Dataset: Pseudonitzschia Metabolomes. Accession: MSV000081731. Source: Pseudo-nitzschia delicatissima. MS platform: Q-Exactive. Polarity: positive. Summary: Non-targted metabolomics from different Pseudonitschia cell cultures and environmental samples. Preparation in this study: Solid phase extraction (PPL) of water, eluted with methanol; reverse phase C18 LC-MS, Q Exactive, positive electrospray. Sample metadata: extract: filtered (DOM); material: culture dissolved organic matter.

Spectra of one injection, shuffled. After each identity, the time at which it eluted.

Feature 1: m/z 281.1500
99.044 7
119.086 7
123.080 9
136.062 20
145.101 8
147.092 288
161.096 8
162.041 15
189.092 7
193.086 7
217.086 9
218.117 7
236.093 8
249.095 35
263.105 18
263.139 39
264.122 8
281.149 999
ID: Likely formula C14H20N2O4 ([M+H]+, ion C14H21N2O4+). Estimated probability 0.73. Eluted at 2.9 min.
Structure candidates for C14H20N2O4 [M+H]+, most likely first: Cc1cc2ncn(CC(O)C(O)C(O)CO)c2cc1C (in silico), p=19% | none of these, p=81%
Peak assignments: m/z 147.092 C9H11N2+ | m/z 263.139 C14H19N2O3+ (H2O lost) | m/z 281.149 C14H21N2O4+ (precursor)

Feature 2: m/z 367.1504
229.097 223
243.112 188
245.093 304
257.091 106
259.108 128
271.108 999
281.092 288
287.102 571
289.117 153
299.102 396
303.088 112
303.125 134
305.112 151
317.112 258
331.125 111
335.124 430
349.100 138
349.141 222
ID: Likely formula C17H22N2O7 ([M+H]+, ion C17H23N2O7+). Estimated probability 0.95. Eluted at 3.4 min.
Peak assignments: m/z 229.097 C13H13N2O2+ | m/z 243.112 C14H15N2O2+ | m/z 245.093 C13H13N2O3+ | m/z 259.108 C14H15N2O3+ | m/z 271.108 C15H15N2O3+ (C2H8O4 lost) | m/z 281.092 C16H13N2O3+ (CH10O4 lost) | m/z 287.102 C15H15N2O4+ (C2H8O3 lost) | m/z 289.117 C15H17N2O4+ (C2H6O3 lost) | m/z 299.102 C16H15N2O4+ (CH8O3 lost) | m/z 303.088 C16H15O6+ (CH8N2O lost) | m/z 317.112 C16H17N2O5+ (CH6O2 lost) | m/z 335.124 C16H19N2O6+ (CH4O lost)

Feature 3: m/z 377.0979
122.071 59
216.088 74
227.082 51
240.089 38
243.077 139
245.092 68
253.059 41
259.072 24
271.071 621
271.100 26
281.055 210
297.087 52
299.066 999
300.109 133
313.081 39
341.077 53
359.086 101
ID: Ion C17H17N2O8+; neutral C17H16N2O8, RDBE 11; structure open. Eluted at 2.7 min.
Peak assignments: m/z 227.082 C13H11N2O2+ | m/z 243.077 C13H11N2O3+ | m/z 245.092 C13H13N2O3+ | m/z 271.071 C14H11N2O4+ | m/z 281.055 C15H9N2O4+ (C2H8O4 lost) | m/z 297.087 C16H13N2O4+ (CH4O4 lost) | m/z 299.066 C15H11N2O5+ (C2H6O3 lost) | m/z 341.077 C17H13N2O6+ (2 H2O lost) | m/z 359.086 C17H15N2O7+ (H2O lost)

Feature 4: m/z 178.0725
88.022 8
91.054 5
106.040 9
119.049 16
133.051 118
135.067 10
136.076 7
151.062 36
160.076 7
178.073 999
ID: Likely formula C7H7N5O ([M+H]+, ion C7H8N5O+). Estimated probability 0.92. Eluted at 1.1 min.
Structure candidates for C7H7N5O [M+H]+, most likely first: 2-Amino-4-hydroxypteridine, Cc1cnc2[nH]c(=N)nc(O)c2n1, p=10% | 2-(methylamino)-1H-pteridin-4-one, CNc1nc(=O)c2nccnc2[nH]1, p=5% | none of these, p=85%
Peak assignments: m/z 106.040 C5H4N3+ (C2H4N2O lost) | m/z 133.051 C6H5N4+ (CH3NO lost) | m/z 135.067 C6H7N4+ (HNCO lost) | m/z 151.062 C6H7N4O+ (HCN lost) | m/z 178.073 C7H8N5O+ (precursor)

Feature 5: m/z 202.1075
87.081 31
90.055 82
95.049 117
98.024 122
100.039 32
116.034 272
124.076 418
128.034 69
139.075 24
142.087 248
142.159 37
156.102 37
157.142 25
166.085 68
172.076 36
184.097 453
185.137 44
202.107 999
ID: The ion is C9H16NO4+. Estimated probability 1.00. Eluted at 3.6 min.
Peak assignments: m/z 87.081 C5H11O+ | m/z 90.055 C3H8NO2+ | m/z 95.049 C6H7O+ | m/z 98.024 C4H4NO2+ | m/z 100.039 C4H6NO2+ | m/z 116.034 C4H6NO3+ (C5H10O lost) | m/z 124.076 C7H10NO+ (C2H6O3 lost) | m/z 128.034 C5H6NO3+ (C4H10O lost) | m/z 139.075 C8H11O2+ (CH5NO2 lost) | m/z 142.087 C7H12NO2+ (C2H4O2 lost) | m/z 156.102 C8H14NO2+ (CH2O2 lost) | m/z 184.097 C9H14NO3+ (H2O lost) | m/z 202.107 C9H16NO4+ (precursor)

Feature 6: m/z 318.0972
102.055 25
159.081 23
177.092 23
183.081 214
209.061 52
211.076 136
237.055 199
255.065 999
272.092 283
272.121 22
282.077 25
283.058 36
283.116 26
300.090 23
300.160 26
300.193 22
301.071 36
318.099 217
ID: The ion is C16H16NO6+. Estimated probability 1.00. Eluted at 3.5 min.
Peak assignments: m/z 183.081 C13H11O+ | m/z 209.061 C14H9O2+ | m/z 211.076 C14H11O2+ | m/z 237.055 C15H9O3+ (CH7NO3 lost) | m/z 255.065 C15H11O4+ (CH5NO2 lost) | m/z 272.092 C15H14NO4+ (CH2O2 lost) | m/z 318.099 C16H16NO6+ (precursor)

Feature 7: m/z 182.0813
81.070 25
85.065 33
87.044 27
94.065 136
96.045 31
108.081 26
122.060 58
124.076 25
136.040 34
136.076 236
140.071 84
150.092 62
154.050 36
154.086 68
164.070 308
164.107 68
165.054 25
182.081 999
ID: The ion is C9H12NO3+. Estimated probability 0.98. Eluted at 2.5 min.
Peak assignments: m/z 81.070 C6H9+ | m/z 85.065 C5H9O+ (C4H3NO2 lost) | m/z 87.044 C4H7O2+ (C5H5NO lost) | m/z 94.065 C6H8N+ (C3H4O3 lost) | m/z 96.045 C5H6NO+ (C4H6O2 lost) | m/z 108.081 C7H10N+ (C2H2O3 lost) | m/z 122.060 C7H8NO+ (C2H4O2 lost) | m/z 124.076 C7H10NO+ (C2H2O2 lost) | m/z 136.040 C7H6NO2+ (C2H6O lost) | m/z 136.076 C8H10NO+ (CH2O2 lost) | m/z 140.071 C7H10NO2+ (C2H2O lost) | m/z 154.050 C7H8NO3+ (C2H4 lost) | m/z 154.086 C8H12NO2+ (CO lost) | m/z 164.070 C9H10NO2+ (H2O lost) | m/z 165.054 C9H9O3+ (NH3 lost) | m/z 182.081 C9H12NO3+ (precursor)

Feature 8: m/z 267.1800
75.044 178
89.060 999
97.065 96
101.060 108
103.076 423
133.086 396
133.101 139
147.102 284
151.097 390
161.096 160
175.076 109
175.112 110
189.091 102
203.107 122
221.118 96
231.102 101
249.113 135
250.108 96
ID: Likely formula C12H26O6 ([M+H]+, ion C12H27O6+). Class: Organooxygen compounds. Estimated probability 0.97. Eluted at 3.7 min.
Peak assignments: m/z 75.044 C3H7O2+ | m/z 89.060 C4H9O2+ | m/z 97.065 C6H9O+ | m/z 101.060 C5H9O2+ | m/z 103.076 C5H11O2+ | m/z 133.086 C6H13O3+ | m/z 133.101 C10H13+ | m/z 147.102 C7H15O3+ | m/z 151.097 C6H15O4+

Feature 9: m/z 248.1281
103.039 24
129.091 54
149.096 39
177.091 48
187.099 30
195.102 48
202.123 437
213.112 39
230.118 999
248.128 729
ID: Likely formula C14H17NO3 ([M+H]+, ion C14H18NO3+). Estimated probability 0.86. Eluted at 3.8 min.
Peak assignments: m/z 129.091 C7H13O2+ | m/z 177.091 C11H13O2+ (C3H5NO lost) | m/z 195.102 C11H15O3+ (C3H3N lost) | m/z 202.123 C13H16NO+ (CH2O2 lost) | m/z 230.118 C14H16NO2+ (H2O lost) | m/z 248.128 C14H18NO3+ (precursor)

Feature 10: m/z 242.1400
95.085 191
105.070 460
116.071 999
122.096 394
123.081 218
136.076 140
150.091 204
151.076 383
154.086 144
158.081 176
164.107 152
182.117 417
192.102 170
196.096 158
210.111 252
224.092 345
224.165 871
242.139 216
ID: The ion is C12H20NO4+. Estimated probability 0.91. Eluted at 2.8 min.
Peak assignments: m/z 95.085 C7H11+ | m/z 105.070 C8H9+ | m/z 116.071 C5H10NO2+ | m/z 122.096 C8H12N+ | m/z 123.081 C8H11O+ | m/z 136.076 C8H10NO+ | m/z 150.091 C9H12NO+ (C3H8O3 lost) | m/z 151.076 C9H11O2+ (C3H9NO2 lost) | m/z 154.086 C8H12NO2+ (C4H8O2 lost) | m/z 158.081 C7H12NO3+ (C5H8O lost) | m/z 164.107 C10H14NO+ (C2H6O3 lost) | m/z 182.117 C10H16NO2+ (C2H4O2 lost) | m/z 192.102 C11H14NO2+ (CH6O2 lost) | m/z 196.096 C10H14NO3+ (C2H6O lost) | m/z 242.139 C12H20NO4+ (precursor)

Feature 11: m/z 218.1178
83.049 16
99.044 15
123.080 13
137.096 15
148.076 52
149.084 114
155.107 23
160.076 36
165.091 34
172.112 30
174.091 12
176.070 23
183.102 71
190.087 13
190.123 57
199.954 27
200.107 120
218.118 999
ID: The ion is C13H16NO2+. Estimated probability 0.99. Eluted at 3.2 min.
Peak assignments: m/z 83.049 C5H7O+ | m/z 99.044 C5H7O2+ | m/z 123.080 C8H11O+ (C5H5NO lost) | m/z 137.096 C9H13O+ (C4H3NO lost) | m/z 148.076 C9H10NO+ (C4H6O lost) | m/z 149.084 C9H11NO+• | m/z 160.076 C10H10NO+ (C3H6O lost) | m/z 165.091 C10H13O2+ (C3H3N lost) | m/z 172.112 C12H14N+ (CH2O2 lost) | m/z 174.091 C11H12NO+ (C2H4O lost) | m/z 176.070 C10H10NO2+ (C3H6 lost) | m/z 190.087 C11H12NO2+ (C2H4 lost) | m/z 190.123 C12H16NO+ (CO lost) | m/z 200.107 C13H14NO+ (H2O lost) | m/z 218.118 C13H16NO2+ (precursor)

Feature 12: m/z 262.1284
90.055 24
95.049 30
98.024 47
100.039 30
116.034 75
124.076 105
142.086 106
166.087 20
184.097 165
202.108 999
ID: Likely formula C11H19NO6 ([M+H]+, ion C11H20NO6+). Class: Carboxylic acids and derivatives. Estimated probability 0.99. Eluted at 3.6 min.
Structure candidates for C11H19NO6 [M+H]+, most likely first: CC(=O)OCC(C)(C)C(O)C(=O)NCCC(=O)O (in silico), p=12% | CC(=O)OC(=O)CCNC(=O)C(O)C(C)(C)CO, p=5% | none of these, p=83%
Peak assignments: m/z 98.024 C4H4NO2+ | m/z 116.034 C4H6NO3+ | m/z 124.076 C7H10NO+ | m/z 142.086 C7H12NO2+ | m/z 184.097 C9H14NO3+ (C2H6O3 lost) | m/z 202.108 C9H16NO4+ (C2H4O2 lost)

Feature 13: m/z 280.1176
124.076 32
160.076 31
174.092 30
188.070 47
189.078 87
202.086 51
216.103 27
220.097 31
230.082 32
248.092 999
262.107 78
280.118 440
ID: The ion is C14H18NO5+. Estimated probability 1.00. Eluted at 3.0 min.
Peak assignments: m/z 188.070 C11H10NO2+ (C3H8O3 lost) | m/z 202.086 C12H12NO2+ (C2H6O3 lost) | m/z 248.092 C13H14NO4+ (CH4O lost) | m/z 262.107 C14H16NO4+ (H2O lost) | m/z 280.118 C14H18NO5+ (precursor)

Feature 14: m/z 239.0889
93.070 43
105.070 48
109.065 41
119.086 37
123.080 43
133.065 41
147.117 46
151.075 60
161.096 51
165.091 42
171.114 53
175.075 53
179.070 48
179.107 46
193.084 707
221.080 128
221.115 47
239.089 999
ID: Likely formula C10H16O5 ([M+Na]+, ion C10H16NaO5+). Estimated probability 0.91. Eluted at 3.6 min.
Peak assignments: m/z 93.070 C7H9+ | m/z 105.070 C8H9+ | m/z 109.065 C7H9O+ | m/z 119.086 C9H11+ | m/z 123.080 C8H11O+ | m/z 133.065 C9H9O+ | m/z 151.075 C9H11O2+ (CH5NaO3 lost) | m/z 165.091 C10H13O2+ (H3NaO3 lost) | m/z 179.070 C10H11O3+ (H5NaO2 lost) | m/z 193.084 C9H14NaO3+ (CH2O2 lost) | m/z 239.089 C10H16NaO5+ (precursor)

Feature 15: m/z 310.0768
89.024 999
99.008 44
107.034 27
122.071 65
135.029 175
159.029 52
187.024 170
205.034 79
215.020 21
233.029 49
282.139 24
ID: Best ion formula, uncertain: C10H16NO10+. Estimated probability 0.61. Eluted at 0.7 min.
Peak assignments: m/z 89.024 C3H5O3+ | m/z 99.008 C4H3O3+ | m/z 135.029 C4H7O5+ | m/z 159.029 C6H7O5+ | m/z 187.024 C7H7O6+ | m/z 205.034 C7H9O7+ | m/z 233.029 C8H9O8+ (C2H7NO2 lost)

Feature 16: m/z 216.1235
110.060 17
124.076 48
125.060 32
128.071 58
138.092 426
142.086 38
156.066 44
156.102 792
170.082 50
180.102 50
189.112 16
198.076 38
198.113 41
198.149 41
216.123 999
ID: Likely formula C10H17NO4 ([M+H]+, ion C10H18NO4+). Estimated probability 0.94. Eluted at 1.1 min.
Peak assignments: m/z 124.076 C7H10NO+ (C3H8O3 lost) | m/z 125.060 C7H9O2+ (C3H9NO2 lost) | m/z 128.071 C6H10NO2+ (C4H8O2 lost) | m/z 138.092 C8H12NO+ (C2H6O3 lost) | m/z 142.086 C7H12NO2+ (C3H6O2 lost) | m/z 156.066 C7H10NO3+ (C3H8O lost) | m/z 156.102 C8H14NO2+ (C2H4O2 lost) | m/z 170.082 C8H12NO3+ (C2H6O lost) | m/z 180.102 C10H14NO2+ (2 H2O lost) | m/z 198.113 C10H16NO3+ (H2O lost) | m/z 216.123 C10H18NO4+ (precursor)

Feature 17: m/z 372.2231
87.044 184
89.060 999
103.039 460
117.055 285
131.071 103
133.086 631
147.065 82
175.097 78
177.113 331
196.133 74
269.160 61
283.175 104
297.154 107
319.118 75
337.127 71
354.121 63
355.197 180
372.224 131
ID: Likely formula C15H30O9 ([M+NH4]+, ion C15H34NO9+). Estimated probability 0.85. Eluted at 3.8 min.
Structure candidates for C15H30O9 [M+NH4]+, most likely first: O=C(O)CCOCCOCCOCCOCCOCCOCCO, p=14% | COC(=O)COCCOCCOCCOCCOCCOCCO, p=8% | O=COCCOCCOCCOCCOCCOCCOCCO (in silico), p=5% | none of these, p=73%
Peak assignments: m/z 87.044 C4H7O2+ | m/z 89.060 C4H9O2+ | m/z 103.039 C4H7O3+ | m/z 117.055 C5H9O3+ | m/z 131.071 C6H11O3+ | m/z 133.086 C6H13O3+ | m/z 147.065 C6H11O4+ | m/z 175.097 C8H15O4+ | m/z 177.113 C8H17O4+ | m/z 196.133 C11H18NO2+ | m/z 269.160 C11H25O7+ | m/z 283.175 C12H27O7+ (C3H7NO2 lost) | m/z 297.154 C12H25O8+ (C3H9NO lost) | m/z 355.197 C15H31O9+ (NH3 lost) | m/z 372.224 C15H34NO9+ (precursor)

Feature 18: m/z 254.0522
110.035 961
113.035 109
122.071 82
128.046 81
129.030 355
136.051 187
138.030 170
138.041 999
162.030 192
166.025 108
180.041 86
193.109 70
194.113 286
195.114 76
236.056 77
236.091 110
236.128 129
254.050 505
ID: Likely formula C8H7N5O5 ([M+H]+, ion C8H8N5O5+). Class: Carboxylic acids and derivatives. Estimated probability 1.00. Eluted at 1.0 min.
Peak assignments: m/z 110.035 C4H4N3O+ | m/z 113.035 C4H5N2O2+ | m/z 122.071 C6H8N3+ | m/z 128.046 C4H6N3O2+ | m/z 129.030 C4H5N2O3+ | m/z 136.051 C6H6N3O+ | m/z 138.030 C5H4N3O2+ | m/z 162.030 C7H4N3O2+ (CH4N2O3 lost) | m/z 166.025 C6H4N3O3+ (C2H4N2O2 lost) | m/z 180.041 C7H6N3O3+ (CH2N2O2 lost) | m/z 254.050 C8H8N5O5+ (precursor)

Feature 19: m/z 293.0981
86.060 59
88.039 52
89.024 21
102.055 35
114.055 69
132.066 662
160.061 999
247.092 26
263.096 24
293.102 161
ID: C10H16N2O8, seen as [M+H]+. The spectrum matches EDTA, C(=O)(O)CN(CCN(CC(=O)O)CC(=O)O)CC(=O)O (MSI level 2). Belongs to Organic acids and derivatives > Carboxylic acids and derivatives. Eluted at 0.7 min.
Peak assignments: m/z 86.060 C4H8NO+ | m/z 88.039 C3H6NO2+ | m/z 102.055 C4H8NO2+ | m/z 114.055 C5H8NO2+ | m/z 132.066 C5H10NO3+ | m/z 160.061 C6H10NO4+ (piece *CCN(CC(=O)O)CC(=O)O) | m/z 247.092 C9H15N2O6+ (CH2O2 lost)

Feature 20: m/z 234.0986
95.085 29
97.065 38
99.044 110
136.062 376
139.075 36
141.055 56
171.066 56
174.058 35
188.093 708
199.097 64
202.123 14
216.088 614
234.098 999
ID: Likely formula C10H11N5O2 ([M+H]+, ion C10H12N5O2+). Estimated probability 0.98. Eluted at 2.5 min.
Structure candidates for C10H11N5O2 [M+H]+, most likely first: 2-methyl-4-(7H-purin-6-ylamino)but-2-enoic acid, CC(=CCNc1ncnc2nc[nH]c12)C(=O)O (in silico), p=13% | none of these, p=87%
Peak assignments: m/z 95.085 C7H11+ | m/z 97.065 C6H9O+ | m/z 99.044 C5H7O2+ | m/z 136.062 C5H6N5+ (C5H6O2 lost) | m/z 171.066 C9H7N4+ (CH5NO2 lost) | m/z 188.093 C9H10N5+ (CH2O2 lost) | m/z 216.088 C10H10N5O+ (H2O lost) | m/z 234.098 C10H12N5O2+ (precursor)

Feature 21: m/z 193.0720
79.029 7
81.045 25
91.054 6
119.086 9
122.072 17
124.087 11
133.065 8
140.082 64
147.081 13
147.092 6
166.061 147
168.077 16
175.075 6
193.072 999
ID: The ion is C8H9N4O2+. Estimated probability 0.96. Eluted at 2.4 min.
Structure candidates for C8H8N4O2 [M+H]+, most likely first: 6,7-dimethyl-1H-pteridine-2,4-dione, Cc1nc2[nH]c(=O)[nH]c(=O)c2nc1C, p=23% | 7,8-dimethylpteridine-2,4-dione, Cc1cnc2c(=O)[nH]c(=O)nc-2n1C, p=16% | 1,6-dimethylpteridine-2,4-dione, Cc1cnc2c(n1)c(=O)[nH]c(=O)n2C, p=3% | Cc1cn(C)c2nc(=O)[nH]c(=O)c-2n1 (in silico), p=3% | none of these, p=55%
Peak assignments: m/z 79.029 C4H3N2+ | m/z 81.045 C4H5N2+ | m/z 122.072 C6H8N3+ (C2HNO2 lost) | m/z 166.061 C7H8N3O2+ (HCN lost) | m/z 193.072 C8H9N4O2+ (precursor)

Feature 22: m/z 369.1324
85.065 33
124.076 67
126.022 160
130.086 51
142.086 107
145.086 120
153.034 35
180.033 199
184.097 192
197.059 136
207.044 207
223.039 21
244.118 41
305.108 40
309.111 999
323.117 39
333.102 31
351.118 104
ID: Likely formula C13H24N2O8S ([M+H]+, ion C13H25N2O8S+). Class: Carboxylic acids and derivatives. Estimated probability 0.94. Eluted at 2.6 min.
Structure candidates for C13H24N2O8S [M+H]+, most likely first: CC(=O)OCC(C)(C)C(O)C(=O)NCCC(=O)NCCS(=O)(=O)O (in silico), p=22% | none of these, p=78%
Peak assignments: m/z 124.076 C7H10NO+ | m/z 126.022 C2H8NO3S+ | m/z 130.086 C6H12NO2+ | m/z 142.086 C7H12NO2+ | m/z 145.086 C7H13O3+ | m/z 180.033 C5H10NO4S+ | m/z 184.097 C9H14NO3+ | m/z 207.044 C6H11N2O4S+ | m/z 244.118 C11H18NO5+ | m/z 309.111 C11H21N2O6S+ (C2H4O2 lost)
